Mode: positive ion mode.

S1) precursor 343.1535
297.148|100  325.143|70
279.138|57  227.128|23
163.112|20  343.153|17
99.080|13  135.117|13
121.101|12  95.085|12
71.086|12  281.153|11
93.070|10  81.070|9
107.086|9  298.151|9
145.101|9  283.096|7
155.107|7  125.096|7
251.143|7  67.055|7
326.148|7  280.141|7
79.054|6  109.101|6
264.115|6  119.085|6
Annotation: Composition C20H23O5+; not identified further. tR 4.8 min.
Peak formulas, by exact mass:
m/z 67.055 C5H7+
m/z 71.086 C5H11+
m/z 79.054 C6H7+
m/z 81.070 C6H9+
m/z 93.070 C7H9+
m/z 95.085 C7H11+
m/z 99.080 C6H11O+
m/z 107.086 C8H11+
m/z 109.101 C8H13+
m/z 119.085 C9H11+
m/z 121.101 C9H13+
m/z 125.096 C8H13O+
m/z 135.117 C10H15+
m/z 145.101 C11H13+
m/z 155.107 C9H15O2+
m/z 163.112 C11H15O+
m/z 227.128 C12H19O4+
m/z 251.143 C18H19O+
m/z 279.138 C19H19O2+
m/z 281.153 C19H21O2+
m/z 283.096 C17H15O4+
m/z 297.148 C19H21O3+
m/z 325.143 C20H21O4+
m/z 343.153 C20H23O5+ (precursor)

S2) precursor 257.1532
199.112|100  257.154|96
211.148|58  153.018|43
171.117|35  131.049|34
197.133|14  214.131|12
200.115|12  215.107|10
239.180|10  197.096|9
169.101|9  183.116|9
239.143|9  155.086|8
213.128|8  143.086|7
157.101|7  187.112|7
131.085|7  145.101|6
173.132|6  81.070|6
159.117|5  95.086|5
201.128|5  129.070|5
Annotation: Composition C17H21O2+; not identified further. tR 5.1 min.
Peak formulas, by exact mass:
m/z 81.070 C6H9+
m/z 95.086 C7H11+
m/z 129.070 C10H9+
m/z 131.049 C9H7O+
m/z 131.085 C10H11+
m/z 143.086 C11H11+
m/z 145.101 C11H13+
m/z 155.086 C12H11+
m/z 157.101 C12H13+
m/z 159.117 C12H15+
m/z 169.101 C13H13+
m/z 171.117 C13H15+
m/z 173.132 C13H17+
m/z 183.116 C14H15+
m/z 187.112 C13H15O+
m/z 197.096 C14H13O+
m/z 197.133 C15H17+
m/z 199.112 C14H15O+
m/z 201.128 C14H17O+
m/z 211.148 C16H19+
m/z 213.128 C15H17O+
m/z 215.107 C14H15O2+
m/z 239.143 C17H19O+
m/z 257.154 C17H21O2+ (precursor)

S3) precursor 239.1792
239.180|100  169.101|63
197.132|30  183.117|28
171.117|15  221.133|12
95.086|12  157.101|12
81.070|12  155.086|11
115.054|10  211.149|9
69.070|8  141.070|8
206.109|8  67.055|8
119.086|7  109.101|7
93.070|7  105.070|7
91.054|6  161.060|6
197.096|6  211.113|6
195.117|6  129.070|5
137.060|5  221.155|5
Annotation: Composition C18H23+; not identified further. tR 5.2 min.
Peak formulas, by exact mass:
m/z 67.055 C5H7+
m/z 69.070 C5H9+
m/z 81.070 C6H9+
m/z 91.054 C7H7+
m/z 93.070 C7H9+
m/z 95.086 C7H11+
m/z 105.070 C8H9+
m/z 109.101 C8H13+
m/z 115.054 C9H7+
m/z 119.086 C9H11+
m/z 129.070 C10H9+
m/z 141.070 C11H9+
m/z 155.086 C12H11+
m/z 157.101 C12H13+
m/z 169.101 C13H13+
m/z 171.117 C13H15+
m/z 183.117 C14H15+
m/z 195.117 C15H15+
m/z 197.132 C15H17+
m/z 211.149 C16H19+
m/z 239.180 C18H23+ (precursor)

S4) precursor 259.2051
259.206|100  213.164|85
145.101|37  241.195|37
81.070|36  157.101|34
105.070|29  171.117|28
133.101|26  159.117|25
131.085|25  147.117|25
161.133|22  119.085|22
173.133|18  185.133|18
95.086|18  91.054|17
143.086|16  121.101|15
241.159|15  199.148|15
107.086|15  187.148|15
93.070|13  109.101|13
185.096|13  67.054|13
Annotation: Composition C18H27O+; not identified further. tR 5.0 min.
Peak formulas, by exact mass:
m/z 67.054 C5H7+
m/z 81.070 C6H9+
m/z 91.054 C7H7+
m/z 93.070 C7H9+
m/z 95.086 C7H11+
m/z 105.070 C8H9+
m/z 107.086 C8H11+
m/z 109.101 C8H13+
m/z 119.085 C9H11+
m/z 121.101 C9H13+
m/z 131.085 C10H11+
m/z 133.101 C10H13+
m/z 143.086 C11H11+
m/z 145.101 C11H13+
m/z 147.117 C11H15+
m/z 157.101 C12H13+
m/z 159.117 C12H15+
m/z 161.133 C12H17+
m/z 171.117 C13H15+
m/z 173.133 C13H17+
m/z 185.133 C14H17+
m/z 187.148 C14H19+
m/z 199.148 C15H19+
m/z 213.164 C16H21+
m/z 241.195 C18H25+
m/z 259.206 C18H27O+ (precursor)

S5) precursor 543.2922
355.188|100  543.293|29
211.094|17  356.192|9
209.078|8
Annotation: C29H44NaO8+; most likely C29H44O8 as [M+Na]+. No structure assigned. tR 5.2 min.
Peak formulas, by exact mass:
m/z 209.078 C9H14NaO4+
m/z 211.094 C9H16NaO4+
m/z 355.188 C20H28NaO4+
m/z 543.293 C29H44NaO8+ (precursor)

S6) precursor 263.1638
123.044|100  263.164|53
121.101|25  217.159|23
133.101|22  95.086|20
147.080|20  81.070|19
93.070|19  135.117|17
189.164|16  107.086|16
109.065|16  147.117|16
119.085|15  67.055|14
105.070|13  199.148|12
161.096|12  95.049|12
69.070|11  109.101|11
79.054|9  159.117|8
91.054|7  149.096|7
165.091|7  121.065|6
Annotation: Composition C16H23O3+; not identified further. tR 4.8 min.
Peak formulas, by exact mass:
m/z 67.055 C5H7+
m/z 69.070 C5H9+
m/z 79.054 C6H7+
m/z 81.070 C6H9+
m/z 91.054 C7H7+
m/z 93.070 C7H9+
m/z 95.049 C6H7O+
m/z 95.086 C7H11+
m/z 105.070 C8H9+
m/z 107.086 C8H11+
m/z 109.065 C7H9O+
m/z 109.101 C8H13+
m/z 119.085 C9H11+
m/z 121.065 C8H9O+
m/z 121.101 C9H13+
m/z 123.044 C7H7O2+
m/z 133.101 C10H13+
m/z 135.117 C10H15+
m/z 147.080 C10H11O+
m/z 147.117 C11H15+
m/z 149.096 C10H13O+
m/z 159.117 C12H15+
m/z 161.096 C11H13O+
m/z 165.091 C10H13O2+
m/z 189.164 C14H21+
m/z 199.148 C15H19+
m/z 217.159 C15H21O+
m/z 263.164 C16H23O3+ (precursor)

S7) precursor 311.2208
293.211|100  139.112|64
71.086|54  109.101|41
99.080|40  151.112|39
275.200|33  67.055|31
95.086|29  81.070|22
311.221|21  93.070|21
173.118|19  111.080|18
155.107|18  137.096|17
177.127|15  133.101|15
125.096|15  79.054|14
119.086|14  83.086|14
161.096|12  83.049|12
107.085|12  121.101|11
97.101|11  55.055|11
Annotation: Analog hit: FA 18:3;O | [M+H]+ | delta +15.9949 | +O. Likely C18H30O4, observed as [M+H]+. The formula is firmer than the structure. tR 4.8 min.
Peak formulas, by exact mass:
m/z 55.055 C4H7+
m/z 67.055 C5H7+
m/z 71.086 C5H11+
m/z 79.054 C6H7+
m/z 81.070 C6H9+
m/z 83.049 C5H7O+
m/z 83.086 C6H11+
m/z 93.070 C7H9+
m/z 95.086 C7H11+
m/z 97.101 C7H13+
m/z 99.080 C6H11O+
m/z 107.085 C8H11+
m/z 109.101 C8H13+
m/z 111.080 C7H11O+
m/z 119.086 C9H11+
m/z 121.101 C9H13+
m/z 125.096 C8H13O+
m/z 133.101 C10H13+
m/z 137.096 C9H13O+
m/z 139.112 C9H15O+
m/z 151.112 C10H15O+
m/z 161.096 C11H13O+
m/z 177.127 C12H17O+
m/z 293.211 C18H29O3+
m/z 311.221 C18H31O4+ (precursor)

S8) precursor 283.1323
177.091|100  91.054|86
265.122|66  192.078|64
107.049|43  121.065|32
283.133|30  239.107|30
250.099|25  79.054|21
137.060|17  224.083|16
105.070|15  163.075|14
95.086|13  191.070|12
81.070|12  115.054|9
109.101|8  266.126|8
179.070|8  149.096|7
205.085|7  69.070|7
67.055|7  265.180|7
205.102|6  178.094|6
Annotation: Composition C18H19O3+; not identified further. tR 5.2 min.
Peak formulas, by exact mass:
m/z 67.055 C5H7+
m/z 69.070 C5H9+
m/z 79.054 C6H7+
m/z 81.070 C6H9+
m/z 91.054 C7H7+
m/z 95.086 C7H11+
m/z 105.070 C8H9+
m/z 107.049 C7H7O+
m/z 109.101 C8H13+
m/z 115.054 C9H7+
m/z 121.065 C8H9O+
m/z 137.060 C8H9O2+
m/z 149.096 C10H13O+
m/z 163.075 C10H11O2+
m/z 177.091 C11H13O2+
m/z 179.070 C10H11O3+
m/z 191.070 C11H11O3+
m/z 192.078 C11H12O3+•
m/z 205.085 C12H13O3+
m/z 205.102 C16H13+
m/z 224.083 C15H12O2+•
m/z 239.107 C16H15O2+
m/z 250.099 C17H14O2+•
m/z 265.122 C18H17O2+
m/z 283.133 C18H19O3+ (precursor)

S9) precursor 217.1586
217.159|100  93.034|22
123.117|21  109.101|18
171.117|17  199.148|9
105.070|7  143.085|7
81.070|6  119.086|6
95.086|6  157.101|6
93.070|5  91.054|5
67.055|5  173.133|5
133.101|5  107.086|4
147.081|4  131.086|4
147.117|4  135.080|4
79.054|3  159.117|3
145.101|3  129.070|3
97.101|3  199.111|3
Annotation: Composition C15H21O+; not identified further. tR 5.2 min.
Peak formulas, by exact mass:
m/z 67.055 C5H7+
m/z 79.054 C6H7+
m/z 81.070 C6H9+
m/z 91.054 C7H7+
m/z 93.034 C6H5O+
m/z 93.070 C7H9+
m/z 95.086 C7H11+
m/z 97.101 C7H13+
m/z 105.070 C8H9+
m/z 107.086 C8H11+
m/z 109.101 C8H13+
m/z 119.086 C9H11+
m/z 123.117 C9H15+
m/z 129.070 C10H9+
m/z 131.086 C10H11+
m/z 133.101 C10H13+
m/z 135.080 C9H11O+
m/z 143.085 C11H11+
m/z 145.101 C11H13+
m/z 147.081 C10H11O+
m/z 147.117 C11H15+
m/z 157.101 C12H13+
m/z 159.117 C12H15+
m/z 171.117 C13H15+
m/z 173.133 C13H17+
m/z 199.148 C15H19+
m/z 217.159 C15H21O+ (precursor)

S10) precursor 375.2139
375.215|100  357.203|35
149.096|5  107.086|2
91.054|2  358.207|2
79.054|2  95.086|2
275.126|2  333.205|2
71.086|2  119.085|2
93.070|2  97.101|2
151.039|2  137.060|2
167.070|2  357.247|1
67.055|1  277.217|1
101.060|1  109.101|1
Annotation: C20H32NaO5+; most likely C20H32O5 as [M+Na]+. No structure assigned. tR 4.9 min.
Candidates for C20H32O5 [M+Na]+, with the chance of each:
PGD2 (LMFA03010004), CCCCCC(O)C=CC1C(=O)CC(O)C1CC=CCCCC(=O)O, p=30%
PGI2, CCCCCC(O)C=CC1C(O)CC2OC(=CCCCC(=O)O)CC21, p=24%
Thromboxane A2, CCCCCC(O)C=CC1OC2CC(O2)C1CC=CCCCC(=O)O, p=10%
Prostaglandin H2, CCCCCC(O)C=CC1C2CC(OO2)C1CC=CCCCC(=O)O, p=6%
something else, p=30%
Peak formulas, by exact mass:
m/z 67.055 C5H7+
m/z 71.086 C5H11+
m/z 79.054 C6H7+
m/z 91.054 C7H7+
m/z 93.070 C7H9+
m/z 95.086 C7H11+
m/z 97.101 C7H13+
m/z 101.060 C5H9O2+
m/z 107.086 C8H11+
m/z 109.101 C8H13+
m/z 119.085 C9H11+
m/z 137.060 C8H9O2+
m/z 149.096 C10H13O+
m/z 151.039 C8H7O3+
m/z 167.070 C9H11O3+
m/z 275.126 C14H20NaO4+
m/z 277.217 C18H29O2+
m/z 333.205 C20H29O4+
m/z 357.203 C20H30NaO4+
m/z 375.215 C20H32NaO5+ (precursor)

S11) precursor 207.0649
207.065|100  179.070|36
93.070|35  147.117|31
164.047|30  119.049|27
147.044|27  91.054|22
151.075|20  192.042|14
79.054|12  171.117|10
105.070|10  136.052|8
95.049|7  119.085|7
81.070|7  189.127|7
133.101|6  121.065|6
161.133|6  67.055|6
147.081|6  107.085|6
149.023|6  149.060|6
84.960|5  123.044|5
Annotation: C11H11O4+; most likely C11H10O4 as [M+H]+. No structure assigned. tR 4.9 min.
Peak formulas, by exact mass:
m/z 67.055 C5H7+
m/z 79.054 C6H7+
m/z 91.054 C7H7+
m/z 93.070 C7H9+
m/z 95.049 C6H7O+
m/z 105.070 C8H9+
m/z 107.085 C8H11+
m/z 119.049 C8H7O+
m/z 119.085 C9H11+
m/z 121.065 C8H9O+
m/z 123.044 C7H7O2+
m/z 136.052 C8H8O2+•
m/z 147.044 C9H7O2+
m/z 149.023 C8H5O3+
m/z 149.060 C9H9O2+
m/z 151.075 C9H11O2+
m/z 164.047 C9H8O3+•
m/z 179.070 C10H11O3+
m/z 192.042 C10H8O4+•
m/z 207.065 C11H11O4+ (precursor)

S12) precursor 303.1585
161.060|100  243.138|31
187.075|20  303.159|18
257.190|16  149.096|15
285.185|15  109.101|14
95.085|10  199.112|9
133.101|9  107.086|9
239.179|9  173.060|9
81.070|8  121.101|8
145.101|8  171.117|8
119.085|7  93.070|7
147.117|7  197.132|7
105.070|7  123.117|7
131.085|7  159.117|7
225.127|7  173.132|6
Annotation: Composition C18H23O4+; not identified further. tR 5.1 min.
Peak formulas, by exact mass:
m/z 81.070 C6H9+
m/z 93.070 C7H9+
m/z 95.085 C7H11+
m/z 105.070 C8H9+
m/z 107.086 C8H11+
m/z 109.101 C8H13+
m/z 119.085 C9H11+
m/z 121.101 C9H13+
m/z 123.117 C9H15+
m/z 131.085 C10H11+
m/z 133.101 C10H13+
m/z 145.101 C11H13+
m/z 147.117 C11H15+
m/z 149.096 C10H13O+
m/z 159.117 C12H15+
m/z 161.060 C10H9O2+
m/z 171.117 C13H15+
m/z 173.060 C11H9O2+
m/z 173.132 C13H17+
m/z 187.075 C12H11O2+
m/z 197.132 C15H17+
m/z 199.112 C14H15O+
m/z 225.127 C16H17O+
m/z 243.138 C16H19O2+
m/z 303.159 C18H23O4+ (precursor)

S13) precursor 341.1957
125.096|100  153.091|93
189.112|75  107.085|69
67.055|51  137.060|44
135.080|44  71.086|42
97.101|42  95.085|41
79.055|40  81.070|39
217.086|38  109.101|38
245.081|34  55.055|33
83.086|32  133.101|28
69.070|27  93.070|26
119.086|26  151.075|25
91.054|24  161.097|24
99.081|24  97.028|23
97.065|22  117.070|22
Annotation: Composition C18H29O6+; not identified further. tR 5.2 min.
Peak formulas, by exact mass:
m/z 55.055 C4H7+
m/z 67.055 C5H7+
m/z 69.070 C5H9+
m/z 71.086 C5H11+
m/z 79.055 C6H7+
m/z 81.070 C6H9+
m/z 83.086 C6H11+
m/z 91.054 C7H7+
m/z 93.070 C7H9+
m/z 95.085 C7H11+
m/z 97.028 C5H5O2+
m/z 97.065 C6H9O+
m/z 97.101 C7H13+
m/z 99.081 C6H11O+
m/z 107.085 C8H11+
m/z 109.101 C8H13+
m/z 117.070 C9H9+
m/z 119.086 C9H11+
m/z 125.096 C8H13O+
m/z 133.101 C10H13+
m/z 135.080 C9H11O+
m/z 137.060 C8H9O2+
m/z 151.075 C9H11O2+
m/z 153.091 C9H13O2+
m/z 161.097 C11H13O+
m/z 189.112 C9H17O4+

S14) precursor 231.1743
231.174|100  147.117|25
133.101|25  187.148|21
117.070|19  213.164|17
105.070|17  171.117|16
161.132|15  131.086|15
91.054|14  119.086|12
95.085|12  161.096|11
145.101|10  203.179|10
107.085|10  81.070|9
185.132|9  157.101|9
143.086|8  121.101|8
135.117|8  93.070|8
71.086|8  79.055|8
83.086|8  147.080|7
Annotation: Composition C16H23O+; not identified further. tR 4.9 min.
Peak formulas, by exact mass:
m/z 71.086 C5H11+
m/z 79.055 C6H7+
m/z 81.070 C6H9+
m/z 83.086 C6H11+
m/z 91.054 C7H7+
m/z 93.070 C7H9+
m/z 95.085 C7H11+
m/z 105.070 C8H9+
m/z 107.085 C8H11+
m/z 117.070 C9H9+
m/z 119.086 C9H11+
m/z 121.101 C9H13+
m/z 131.086 C10H11+
m/z 133.101 C10H13+
m/z 135.117 C10H15+
m/z 143.086 C11H11+
m/z 145.101 C11H13+
m/z 147.080 C10H11O+
m/z 147.117 C11H15+
m/z 157.101 C12H13+
m/z 161.096 C11H13O+
m/z 161.132 C12H17+
m/z 171.117 C13H15+
m/z 185.132 C14H17+
m/z 187.148 C14H19+
m/z 203.179 C15H23+
m/z 213.164 C16H21+
m/z 231.174 C16H23O+ (precursor)

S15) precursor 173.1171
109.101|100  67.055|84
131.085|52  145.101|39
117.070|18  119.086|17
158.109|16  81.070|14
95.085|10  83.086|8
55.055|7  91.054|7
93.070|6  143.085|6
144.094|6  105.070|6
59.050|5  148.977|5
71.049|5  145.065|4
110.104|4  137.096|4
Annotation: C9H17O3+; most likely C9H16O3 as [M+H]+. No structure assigned. tR 4.9 min.
Peak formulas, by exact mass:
m/z 55.055 C4H7+
m/z 59.050 C3H7O+
m/z 67.055 C5H7+
m/z 71.049 C4H7O+
m/z 81.070 C6H9+
m/z 83.086 C6H11+
m/z 91.054 C7H7+
m/z 93.070 C7H9+
m/z 95.085 C7H11+
m/z 105.070 C8H9+
m/z 109.101 C8H13+
m/z 119.086 C9H11+
m/z 137.096 C9H13O+

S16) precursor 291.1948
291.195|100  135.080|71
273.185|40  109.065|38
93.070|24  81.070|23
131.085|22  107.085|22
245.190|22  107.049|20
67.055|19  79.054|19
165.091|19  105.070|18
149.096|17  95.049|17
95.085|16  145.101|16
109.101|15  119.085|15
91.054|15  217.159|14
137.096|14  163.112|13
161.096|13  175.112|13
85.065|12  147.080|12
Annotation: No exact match. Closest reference: 8-[3-oxo-2-[(E)-pent-2-enyl]cyclopenten-1-yl]octanoic acid, CCC=CCC1=C(CCCCCCCC(=O)O)CCC1=O ([M+H]+ 293.2111), shifted by -2.0157 (-H2). So [M+H]+ of C18H26O3. The link is tentative. tR 5.1 min.
Peak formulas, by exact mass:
m/z 79.054 C6H7+
m/z 81.070 C6H9+
m/z 91.054 C7H7+
m/z 93.070 C7H9+
m/z 95.049 C6H7O+
m/z 95.085 C7H11+
m/z 105.070 C8H9+
m/z 107.049 C7H7O+
m/z 107.085 C8H11+
m/z 109.065 C7H9O+
m/z 109.101 C8H13+
m/z 119.085 C9H11+
m/z 131.085 C10H11+
m/z 135.080 C9H11O+
m/z 137.096 C9H13O+
m/z 145.101 C11H13+
m/z 147.080 C10H11O+
m/z 149.096 C10H13O+
m/z 161.096 C11H13O+
m/z 163.112 C11H15O+
m/z 175.112 C12H15O+
m/z 245.190 C17H25O+
m/z 273.185 C18H25O2+
m/z 291.195 C18H27O3+ (precursor)

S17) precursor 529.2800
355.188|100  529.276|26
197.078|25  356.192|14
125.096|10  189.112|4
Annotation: Not annotated. tR 4.9 min.

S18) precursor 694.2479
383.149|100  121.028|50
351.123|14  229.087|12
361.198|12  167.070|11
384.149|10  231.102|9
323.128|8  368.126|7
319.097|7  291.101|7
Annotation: C36H40NO13+; most likely C36H36O13 as [M+NH4]+. No structure assigned. tR 4.7 min.
Peak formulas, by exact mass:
m/z 121.028 C7H5O2+
m/z 167.070 C9H11O3+
m/z 231.102 C14H15O3+
m/z 291.101 C19H15O3+
m/z 319.097 C20H15O4+
m/z 323.128 C20H19O4+
m/z 351.123 C21H19O5+
m/z 383.149 C22H23O6+
m/z 384.149 C14H26NO11+

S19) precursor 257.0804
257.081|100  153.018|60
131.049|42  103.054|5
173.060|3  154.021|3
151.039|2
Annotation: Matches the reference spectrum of Pinocembrin. Formula C15H12O4, ion [M+H]+, structure Oc1cc(O)c2c(c1)OC(c1ccccc1)CC2=O. No standard was run, so an isomer is possible. tR 5.1 min.
Peak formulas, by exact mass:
m/z 103.054 C8H7+
m/z 131.049 C9H7O+
m/z 151.039 C8H7O3+
m/z 153.018 C7H5O4+
m/z 173.060 C11H9O2+
m/z 257.081 C15H13O4+ (precursor)

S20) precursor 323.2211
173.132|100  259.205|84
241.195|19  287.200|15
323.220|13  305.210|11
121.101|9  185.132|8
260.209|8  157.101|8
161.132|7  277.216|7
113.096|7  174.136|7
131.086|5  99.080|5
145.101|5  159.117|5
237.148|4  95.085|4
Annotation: C19H31O4+; most likely C19H30O4 as [M+H]+. No structure assigned. tR 5.1 min.
Peak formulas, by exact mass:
m/z 95.085 C7H11+
m/z 99.080 C6H11O+
m/z 113.096 C7H13O+
m/z 121.101 C9H13+
m/z 131.086 C10H11+
m/z 145.101 C11H13+
m/z 157.101 C12H13+
m/z 159.117 C12H15+
m/z 161.132 C12H17+
m/z 173.132 C13H17+
m/z 237.148 C14H21O3+
m/z 241.195 C18H25+
m/z 259.205 C18H27O+
m/z 277.216 C18H29O2+
m/z 287.200 C19H27O2+
m/z 323.220 C19H31O4+ (precursor)

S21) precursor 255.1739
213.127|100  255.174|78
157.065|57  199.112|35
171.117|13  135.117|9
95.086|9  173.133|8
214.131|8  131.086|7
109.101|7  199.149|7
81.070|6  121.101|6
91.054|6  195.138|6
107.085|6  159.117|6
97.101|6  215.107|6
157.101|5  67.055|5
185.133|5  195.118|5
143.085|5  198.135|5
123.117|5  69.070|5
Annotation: Composition C18H23O+; not identified further. tR 5.1 min.
Peak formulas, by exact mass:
m/z 67.055 C5H7+
m/z 69.070 C5H9+
m/z 81.070 C6H9+
m/z 91.054 C7H7+
m/z 95.086 C7H11+
m/z 97.101 C7H13+
m/z 107.085 C8H11+
m/z 109.101 C8H13+
m/z 121.101 C9H13+
m/z 123.117 C9H15+
m/z 131.086 C10H11+
m/z 135.117 C10H15+
m/z 143.085 C11H11+
m/z 157.065 C11H9O+
m/z 157.101 C12H13+
m/z 159.117 C12H15+
m/z 171.117 C13H15+
m/z 173.133 C13H17+
m/z 185.133 C14H17+
m/z 195.118 C15H15+
m/z 199.112 C14H15O+
m/z 199.149 C15H19+
m/z 213.127 C15H17O+
m/z 255.174 C18H23O+ (precursor)

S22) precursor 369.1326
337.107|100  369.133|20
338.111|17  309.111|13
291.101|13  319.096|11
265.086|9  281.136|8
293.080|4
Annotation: Composition C21H21O6+; not identified further. tR 4.7 min.
Peak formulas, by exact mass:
m/z 265.086 C17H13O3+
m/z 291.101 C19H15O3+
m/z 293.080 C18H13O4+
m/z 309.111 C19H17O4+
m/z 319.096 C20H15O4+
m/z 337.107 C20H17O5+
m/z 369.133 C21H21O6+ (precursor)

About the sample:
MS platform: Q Exactive
Preparation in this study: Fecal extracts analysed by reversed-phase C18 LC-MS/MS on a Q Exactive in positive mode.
Sample: run type: medium control
Study: ONR Primary - Rat - fecal
